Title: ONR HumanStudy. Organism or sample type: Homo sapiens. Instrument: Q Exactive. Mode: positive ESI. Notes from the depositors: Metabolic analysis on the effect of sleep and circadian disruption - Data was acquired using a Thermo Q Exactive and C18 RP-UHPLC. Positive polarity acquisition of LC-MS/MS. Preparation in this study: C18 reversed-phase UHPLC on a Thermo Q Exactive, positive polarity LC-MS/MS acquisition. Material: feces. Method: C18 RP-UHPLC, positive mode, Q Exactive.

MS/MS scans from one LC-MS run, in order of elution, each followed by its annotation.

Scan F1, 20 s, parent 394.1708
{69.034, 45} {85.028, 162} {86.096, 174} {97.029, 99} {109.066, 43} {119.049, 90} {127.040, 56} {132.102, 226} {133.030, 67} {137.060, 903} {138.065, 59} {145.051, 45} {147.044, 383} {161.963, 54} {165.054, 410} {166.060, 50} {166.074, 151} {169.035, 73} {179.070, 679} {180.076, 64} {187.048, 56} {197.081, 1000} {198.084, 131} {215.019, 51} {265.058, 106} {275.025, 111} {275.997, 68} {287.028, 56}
Composition C16H28NO10+; not identified further.
Peaks:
  69.034 C4H5O+
  85.028 C4H5O2+
  97.029 C5H5O2+
  109.066 C7H9O+
  119.049 C8H7O+
  137.060 C8H9O2+
  147.044 C9H7O2+
  165.054 C9H9O3+
  169.035 C4H9O7+
  179.070 C10H11O3+
  197.081 C10H13O4+
  215.019 C8H7O7+

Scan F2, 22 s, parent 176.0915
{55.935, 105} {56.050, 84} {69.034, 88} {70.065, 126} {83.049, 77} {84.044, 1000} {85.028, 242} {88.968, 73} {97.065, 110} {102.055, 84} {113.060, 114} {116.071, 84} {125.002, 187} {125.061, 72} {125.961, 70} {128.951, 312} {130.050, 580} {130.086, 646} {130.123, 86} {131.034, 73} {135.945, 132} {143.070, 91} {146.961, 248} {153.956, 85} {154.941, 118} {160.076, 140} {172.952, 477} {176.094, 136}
C7H14NO4+; most likely C7H13NO4 as [M+H]+. No structure assigned.
Candidates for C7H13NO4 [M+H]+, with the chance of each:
  Poly(gamma-ethyl L-glutamate), CCOC(=O)CCC(N)C(=O)O 53%
  something else 47%
Peaks:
  56.050 C3H6N+
  69.034 C4H5O+
  70.065 C4H8N+
  83.049 C5H7O+ loss of C2H7NO3
  84.044 C4H6NO+ loss of C3H8O3
  85.028 C4H5O2+ loss of C3H9NO2
  97.065 C6H9O+ loss of CH5NO3
  102.055 C4H8NO2+ loss of C3H6O2
  113.060 C6H9O2+ loss of CH5NO2
  116.071 C5H10NO2+ loss of C2H4O2
  130.050 C5H8NO3+ loss of C2H6O
  130.086 C6H12NO2+ loss of CH2O2
  131.034 C5H7O4+ loss of C2H7N

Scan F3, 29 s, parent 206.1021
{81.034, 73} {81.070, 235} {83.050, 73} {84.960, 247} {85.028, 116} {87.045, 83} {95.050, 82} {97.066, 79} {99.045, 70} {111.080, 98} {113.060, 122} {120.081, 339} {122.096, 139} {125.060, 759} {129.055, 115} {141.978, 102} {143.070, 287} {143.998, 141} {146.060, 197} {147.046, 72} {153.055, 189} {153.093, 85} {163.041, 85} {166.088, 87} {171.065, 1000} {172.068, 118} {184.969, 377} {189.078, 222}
C8H16NO5+; most likely C8H12O5 as [M+NH4]+. No structure assigned.
Peaks:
  81.034 C5H5O+
  81.070 C6H9+
  83.050 C5H7O+
  85.028 C4H5O2+
  87.045 C4H7O2+
  95.050 C6H7O+
  97.066 C6H9O+
  99.045 C5H7O2+
  111.080 C7H11O+ loss of CH5NO4
  113.060 C6H9O2+ loss of C2H7NO3
  125.060 C7H9O2+ loss of CH7NO3
  129.055 C6H9O3+ loss of C2H7NO2
  143.070 C7H11O3+ loss of CH5NO2
  153.055 C8H9O3+ loss of 2 H2O + NH3
  171.065 C8H11O4+ loss of H2O + NH3

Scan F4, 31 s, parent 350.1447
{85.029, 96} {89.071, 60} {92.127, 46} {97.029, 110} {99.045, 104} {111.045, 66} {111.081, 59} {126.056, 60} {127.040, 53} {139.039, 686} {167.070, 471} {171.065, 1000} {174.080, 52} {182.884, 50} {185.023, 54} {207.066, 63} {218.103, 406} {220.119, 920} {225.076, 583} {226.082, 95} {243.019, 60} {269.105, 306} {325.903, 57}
Composition C14H24NO9+; not identified further.
Peaks:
  85.029 C4H5O2+
  97.029 C5H5O2+
  99.045 C5H7O2+
  111.045 C6H7O2+
  111.081 C7H11O+
  127.040 C6H7O3+
  139.039 C7H7O3+
  167.070 C9H11O3+
  171.065 C8H11O4+
  207.066 C11H11O4+
  218.103 C9H16NO5+
  220.119 C9H18NO5+
  225.076 C11H13O5+

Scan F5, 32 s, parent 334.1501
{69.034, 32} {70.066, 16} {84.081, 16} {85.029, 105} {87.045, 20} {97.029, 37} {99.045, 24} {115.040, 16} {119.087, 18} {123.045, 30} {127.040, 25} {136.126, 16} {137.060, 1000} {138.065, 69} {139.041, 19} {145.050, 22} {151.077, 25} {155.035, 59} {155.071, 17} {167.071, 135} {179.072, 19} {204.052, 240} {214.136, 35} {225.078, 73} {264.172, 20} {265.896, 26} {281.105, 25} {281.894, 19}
Composition C14H24NO8+; not identified further.
Peaks:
  85.029 C4H5O2+
  137.060 C8H9O2+
  155.035 C7H7O4+
  167.071 C9H11O3+
  204.052 C7H10NO6+

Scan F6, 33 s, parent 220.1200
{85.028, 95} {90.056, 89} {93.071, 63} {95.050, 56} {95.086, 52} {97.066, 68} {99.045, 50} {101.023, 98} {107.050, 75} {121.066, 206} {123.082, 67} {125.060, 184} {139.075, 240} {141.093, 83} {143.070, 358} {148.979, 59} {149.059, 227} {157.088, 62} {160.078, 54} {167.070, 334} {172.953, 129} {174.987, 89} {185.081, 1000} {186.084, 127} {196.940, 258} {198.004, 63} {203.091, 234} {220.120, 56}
C9H18NO5+; most likely C9H14O5 as [M+NH4]+. No structure assigned.
Peaks:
  85.028 C4H5O2+
  93.071 C7H9+
  95.050 C6H7O+
  95.086 C7H11+
  97.066 C6H9O+
  99.045 C5H7O2+
  101.023 C4H5O3+
  107.050 C7H7O+
  121.066 C8H9O+ loss of CH9NO4
  125.060 C7H9O2+ loss of C2H9NO3
  139.075 C8H11O2+ loss of CH7NO3
  143.070 C7H11O3+ loss of C2H7NO2
  149.059 C9H9O2+ loss of H9NO3
  167.070 C9H11O3+ loss of 2 H2O + NH3
  185.081 C9H13O4+ loss of H2O + NH3
  203.091 C9H15O5+ loss of NH3
  220.120 precursor

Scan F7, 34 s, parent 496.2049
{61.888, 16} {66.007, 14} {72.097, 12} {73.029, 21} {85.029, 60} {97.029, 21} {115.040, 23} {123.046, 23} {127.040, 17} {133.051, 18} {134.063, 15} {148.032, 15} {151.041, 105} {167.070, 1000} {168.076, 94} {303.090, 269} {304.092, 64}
C20H34NO13+; most likely C20H30O13 as [M+NH4]+. No structure assigned.
Peaks:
  85.029 C4H5O2+
  167.070 C9H11O3+
  303.090 C9H19O11+

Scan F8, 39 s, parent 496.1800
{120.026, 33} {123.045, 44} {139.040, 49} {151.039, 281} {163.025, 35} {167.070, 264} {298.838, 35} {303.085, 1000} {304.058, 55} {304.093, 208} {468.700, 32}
Composition C23H30NO11+; not identified further.
Peaks:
  123.045 C7H7O2+
  139.040 C7H7O3+
  151.039 C8H7O3+
  167.070 C9H11O3+
  303.085 C16H15O6+

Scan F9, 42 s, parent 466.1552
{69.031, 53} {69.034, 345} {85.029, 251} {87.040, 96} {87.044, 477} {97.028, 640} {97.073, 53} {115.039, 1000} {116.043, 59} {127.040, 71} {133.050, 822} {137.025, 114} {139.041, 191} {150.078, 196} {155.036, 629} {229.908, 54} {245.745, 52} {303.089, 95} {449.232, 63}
Composition C18H28NO13+; not identified further.
Peaks:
  69.034 C4H5O+
  85.029 C4H5O2+
  87.044 C4H7O2+
  97.028 C5H5O2+
  115.039 C5H7O3+
  127.040 C6H7O3+
  133.050 C5H9O4+
  137.025 C7H5O3+
  303.089 C16H15O6+

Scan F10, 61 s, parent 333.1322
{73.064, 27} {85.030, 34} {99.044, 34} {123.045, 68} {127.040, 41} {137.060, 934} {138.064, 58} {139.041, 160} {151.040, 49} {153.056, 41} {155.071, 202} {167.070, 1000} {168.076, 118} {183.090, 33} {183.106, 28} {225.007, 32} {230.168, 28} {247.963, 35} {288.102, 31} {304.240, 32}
Composition C18H21O6+; not identified further.
Peaks:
  123.045 C7H7O2+
  127.040 C6H7O3+
  137.060 C8H9O2+
  151.040 C8H7O3+
  155.071 C8H11O3+
  167.070 C9H11O3+

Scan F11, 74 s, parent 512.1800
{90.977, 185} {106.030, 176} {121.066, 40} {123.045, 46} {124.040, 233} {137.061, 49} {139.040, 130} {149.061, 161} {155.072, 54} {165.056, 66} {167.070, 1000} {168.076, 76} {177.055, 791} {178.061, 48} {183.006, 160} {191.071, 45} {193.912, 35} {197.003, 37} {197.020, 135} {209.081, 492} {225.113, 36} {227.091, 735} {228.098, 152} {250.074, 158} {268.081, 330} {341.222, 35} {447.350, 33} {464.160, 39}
C23H30NO12+; most likely C23H29NO12 as [M+H]+. No structure assigned.
Peaks:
  106.030 C6H4NO+
  123.045 C7H7O2+
  124.040 C6H6NO2+
  137.061 C8H9O2+
  155.072 C8H11O3+
  167.070 C9H11O3+
  177.055 C10H9O3+
  191.071 C11H11O3+
  209.081 C11H13O4+
  227.091 C11H15O5+
  268.081 C12H14NO6+

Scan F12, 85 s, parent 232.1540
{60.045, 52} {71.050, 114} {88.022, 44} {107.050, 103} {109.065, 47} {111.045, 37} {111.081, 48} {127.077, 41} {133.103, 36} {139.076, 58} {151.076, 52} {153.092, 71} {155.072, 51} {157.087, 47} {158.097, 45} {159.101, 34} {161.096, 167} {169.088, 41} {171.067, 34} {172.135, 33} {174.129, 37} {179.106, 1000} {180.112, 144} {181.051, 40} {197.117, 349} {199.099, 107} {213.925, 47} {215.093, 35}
C11H22NO4+; most likely C11H18O4 as [M+NH4]+. No structure assigned.
Peaks:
  71.050 C4H7O+
  107.050 C7H7O+
  109.065 C7H9O+
  111.081 C7H11O+
  127.077 C7H11O2+
  139.076 C8H11O2+ loss of C3H11NO2
  151.076 C9H11O2+ loss of C2H11NO2
  153.092 C9H13O2+ loss of C2H9NO2
  155.072 C8H11O3+ loss of C3H11NO
  157.087 C8H13O3+ loss of C3H9NO
  161.096 C11H13O+ loss of H9NO3
  179.106 C11H15O2+ loss of 2 H2O + NH3
  197.117 C11H17O3+ loss of H2O + NH3

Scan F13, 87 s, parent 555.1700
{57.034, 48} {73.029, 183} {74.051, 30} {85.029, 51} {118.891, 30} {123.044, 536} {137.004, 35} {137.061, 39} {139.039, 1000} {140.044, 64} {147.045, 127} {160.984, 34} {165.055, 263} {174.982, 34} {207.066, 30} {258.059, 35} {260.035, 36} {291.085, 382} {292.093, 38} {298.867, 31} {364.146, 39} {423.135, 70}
C25H31O14+; most likely C25H30O14 as [M+H]+. No structure assigned. Likely class: Flavonoids.
Peaks:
  57.034 C3H5O+
  73.029 C3H5O2+
  85.029 C4H5O2+
  123.044 C7H7O2+
  139.039 C7H7O3+
  147.045 C9H7O2+
  165.055 C9H9O3+
  291.085 C15H15O6+

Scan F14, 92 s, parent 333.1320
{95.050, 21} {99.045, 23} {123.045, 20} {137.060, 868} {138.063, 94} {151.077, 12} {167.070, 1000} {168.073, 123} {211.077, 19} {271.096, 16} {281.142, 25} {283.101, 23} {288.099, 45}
Composition C18H21O6+; not identified further.
Peaks:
  137.060 C8H9O2+
  167.070 C9H11O3+

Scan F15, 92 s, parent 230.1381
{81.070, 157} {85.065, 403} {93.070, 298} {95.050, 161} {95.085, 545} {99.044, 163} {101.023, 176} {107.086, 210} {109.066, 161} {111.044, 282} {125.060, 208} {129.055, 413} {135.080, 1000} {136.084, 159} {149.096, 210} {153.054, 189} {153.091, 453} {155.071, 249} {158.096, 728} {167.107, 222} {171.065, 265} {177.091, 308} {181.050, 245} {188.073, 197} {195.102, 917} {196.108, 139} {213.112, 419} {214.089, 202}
Composition C11H20NO4+; not identified further.
Peaks:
  81.070 C6H9+
  85.065 C5H9O+
  93.070 C7H9+
  95.050 C6H7O+
  95.085 C7H11+
  99.044 C5H7O2+
  101.023 C4H5O3+
  107.086 C8H11+
  109.066 C7H9O+
  111.044 C6H7O2+
  125.060 C7H9O2+
  129.055 C6H9O3+
  149.096 C10H13O+ loss of CH7NO3
  153.054 C8H9O3+ loss of C3H11NO
  153.091 C9H13O2+ loss of C2H7NO2
  155.071 C8H11O3+ loss of C3H9NO
  158.096 C11H12N+ loss of H8O4
  167.107 C10H15O2+ loss of CH5NO2
  171.065 C8H11O4+ loss of C3H9N
  177.091 C11H13O2+ loss of 2 H2O + NH3
  195.102 C11H15O3+ loss of H2O + NH3
  213.112 C11H17O4+ loss of NH3

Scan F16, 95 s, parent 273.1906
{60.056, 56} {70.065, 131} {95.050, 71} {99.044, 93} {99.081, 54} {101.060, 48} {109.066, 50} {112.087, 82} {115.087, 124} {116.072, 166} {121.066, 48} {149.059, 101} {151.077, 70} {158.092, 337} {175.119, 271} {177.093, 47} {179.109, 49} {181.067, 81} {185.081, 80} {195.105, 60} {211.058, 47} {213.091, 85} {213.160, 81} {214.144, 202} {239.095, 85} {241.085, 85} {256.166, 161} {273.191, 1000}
C12H25N4O3+; most likely C12H24N4O3 as [M+H]+. No structure assigned.
Peaks:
  70.065 C4H8N+
  95.050 C6H7O+
  99.044 C5H7O2+
  99.081 C6H11O+
  101.060 C5H9O2+
  109.066 C7H9O+
  112.087 C5H10N3+
  115.087 C5H11N2O+
  116.072 C5H10NO2+
  149.059 C9H9O2+
  158.092 C6H12N3O2+
  175.119 C6H15N4O2+ loss of C6H10O
  213.160 C11H21N2O2+ loss of CH4N2O
  214.144 C11H20NO3+ loss of CH5N3
  256.166 C12H22N3O3+ loss of NH3
  273.191 precursor

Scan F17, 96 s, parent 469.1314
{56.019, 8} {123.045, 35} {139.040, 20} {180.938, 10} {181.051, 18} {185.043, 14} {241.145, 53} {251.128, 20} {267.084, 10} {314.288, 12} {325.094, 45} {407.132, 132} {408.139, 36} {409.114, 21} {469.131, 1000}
C19H26NaO12+; most likely C19H26O12 as [M+Na]+. No structure assigned.
Candidates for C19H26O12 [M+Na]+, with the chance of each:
  COc1cc(OC2OC(COC(=O)CC(C)(O)CC(=O)O)C(O)C(O)C2O)ccc1O 53%
  something else 47%
Peaks:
  123.045 C7H7O2+
  241.145 C13H21O4+
  251.128 C14H19O4+
  325.094 C15H17O8+
  407.132 C18H24NaO9+ loss of CH2O3
  409.114 C19H21O10+ loss of H5NaO2
  469.131 precursor

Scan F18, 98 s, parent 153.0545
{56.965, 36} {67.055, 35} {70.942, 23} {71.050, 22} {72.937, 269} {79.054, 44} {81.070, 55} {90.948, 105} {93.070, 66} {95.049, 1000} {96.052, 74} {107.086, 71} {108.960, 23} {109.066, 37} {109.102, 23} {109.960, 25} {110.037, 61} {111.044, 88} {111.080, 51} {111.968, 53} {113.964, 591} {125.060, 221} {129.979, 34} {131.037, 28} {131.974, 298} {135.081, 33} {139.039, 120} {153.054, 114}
Composition C8H9O3+; not identified further. Possibly formed in the source.
Peaks:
  79.054 C6H7+ loss of C2H2O3
  81.070 C6H9+ loss of C2O3
  95.049 C6H7O+ loss of C2H2O2
  111.044 C6H7O2+ loss of C2H2O
  125.060 C7H9O2+ loss of CO
  139.039 C7H7O3+ loss of CH2
  153.054 precursor

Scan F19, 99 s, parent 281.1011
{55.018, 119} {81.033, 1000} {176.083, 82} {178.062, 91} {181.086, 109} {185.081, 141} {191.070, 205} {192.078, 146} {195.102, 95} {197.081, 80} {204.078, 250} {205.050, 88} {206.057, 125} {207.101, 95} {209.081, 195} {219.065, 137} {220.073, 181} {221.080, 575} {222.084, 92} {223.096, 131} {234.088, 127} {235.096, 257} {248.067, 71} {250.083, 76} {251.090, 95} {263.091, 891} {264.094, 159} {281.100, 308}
Composition C14H17O6+; not identified further.
Peaks:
  55.018 C3H3O+
  81.033 C5H5O+
  181.086 C10H13O3+
  185.081 C9H13O4+ loss of C5H4O2
  191.070 C11H11O3+ loss of C3H6O3
  195.102 C11H15O3+ loss of C3H2O3
  197.081 C10H13O4+ loss of C4H4O2
  205.050 C11H9O4+ loss of C3H8O2
  207.101 C12H15O3+ loss of C2H2O3
  209.081 C11H13O4+ loss of C3H4O2
  219.065 C12H11O4+ loss of C2H6O2
  221.080 C12H13O4+ loss of C2H4O2
  223.096 C12H15O4+ loss of C2H2O2
  235.096 C13H15O4+ loss of CH2O2
  251.090 C13H15O5+ loss of CH2O
  263.091 C14H15O5+ loss of H2O
  281.100 precursor

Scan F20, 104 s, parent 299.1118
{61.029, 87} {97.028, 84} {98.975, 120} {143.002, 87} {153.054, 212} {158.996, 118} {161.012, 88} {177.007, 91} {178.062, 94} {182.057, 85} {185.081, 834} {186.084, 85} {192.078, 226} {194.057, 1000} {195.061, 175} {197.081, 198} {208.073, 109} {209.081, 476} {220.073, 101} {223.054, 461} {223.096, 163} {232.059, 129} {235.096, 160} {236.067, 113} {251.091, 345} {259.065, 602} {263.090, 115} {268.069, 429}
Composition C14H19O7+; not identified further.
Peaks:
  61.029 C2H5O2+
  97.028 C5H5O2+
  153.054 C8H9O3+
  185.081 C9H13O4+
  197.081 C10H13O4+
  209.081 C11H13O4+ loss of C3H6O3
  223.096 C12H15O4+ loss of C2H4O3
  235.096 C13H15O4+ loss of CH2O2 + H2O
  251.091 C13H15O5+ loss of CH4O2
  263.090 C14H15O5+ loss of 2 H2O

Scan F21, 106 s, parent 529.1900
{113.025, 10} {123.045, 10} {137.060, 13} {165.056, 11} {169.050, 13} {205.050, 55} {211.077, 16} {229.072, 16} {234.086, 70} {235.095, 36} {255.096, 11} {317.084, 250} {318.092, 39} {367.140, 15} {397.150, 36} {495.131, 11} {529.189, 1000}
C22H34NaO13+; most likely C22H34O13 as [M+Na]+. No structure assigned.
Peaks:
  113.025 C5H5O3+
  123.045 C7H7O2+
  137.060 C8H9O2+
  169.050 C8H9O4+
  205.050 C11H9O4+
  211.077 C14H11O2+
  229.072 C10H13O6+
  367.140 C18H23O8+
  529.189 precursor

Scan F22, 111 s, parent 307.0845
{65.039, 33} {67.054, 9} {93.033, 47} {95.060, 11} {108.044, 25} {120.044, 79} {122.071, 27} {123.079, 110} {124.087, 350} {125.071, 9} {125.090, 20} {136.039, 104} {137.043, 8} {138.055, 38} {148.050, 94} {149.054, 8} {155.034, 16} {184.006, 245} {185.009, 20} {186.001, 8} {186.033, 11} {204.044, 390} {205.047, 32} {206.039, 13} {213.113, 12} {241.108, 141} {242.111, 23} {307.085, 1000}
Composition C13H15N4O3S+; not identified further.
Peaks:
  65.039 C5H5+
  93.033 C6H5O+
  108.044 C6H6NO+
  120.044 C7H6NO+
  122.071 C6H8N3+
  124.087 C6H10N3+
  136.039 C7H6NO2+
  138.055 C7H8NO2+
  148.050 C7H6N3O+
  184.006 C7H6NO3S+
  204.044 C6H10N3O3S+
  241.108 C13H13N4O+ loss of H2O2S
  307.085 precursor
